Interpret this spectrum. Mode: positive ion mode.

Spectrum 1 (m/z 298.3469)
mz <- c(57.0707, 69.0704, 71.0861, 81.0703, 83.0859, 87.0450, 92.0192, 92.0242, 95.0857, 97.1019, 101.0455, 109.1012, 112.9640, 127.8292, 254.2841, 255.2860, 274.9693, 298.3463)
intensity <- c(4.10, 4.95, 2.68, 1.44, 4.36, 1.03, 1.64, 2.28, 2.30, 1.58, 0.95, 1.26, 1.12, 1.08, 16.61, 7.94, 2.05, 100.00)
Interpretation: The ion is C20H44N+. Confidence 0.96. It comes off at 6.3 min.
Fragment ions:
  m/z 57.0707 C4H9+
  m/z 69.0704 C5H9+
  m/z 71.0861 C5H11+
  m/z 83.0859 C6H11+
  m/z 97.1019 C7H13+
  m/z 254.2841 C17H36N+ (C3H8 lost)
  m/z 298.3463 C20H44N+ (precursor)

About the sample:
Source: Homo sapiens
Acquired on: Q-Exactive MS
Study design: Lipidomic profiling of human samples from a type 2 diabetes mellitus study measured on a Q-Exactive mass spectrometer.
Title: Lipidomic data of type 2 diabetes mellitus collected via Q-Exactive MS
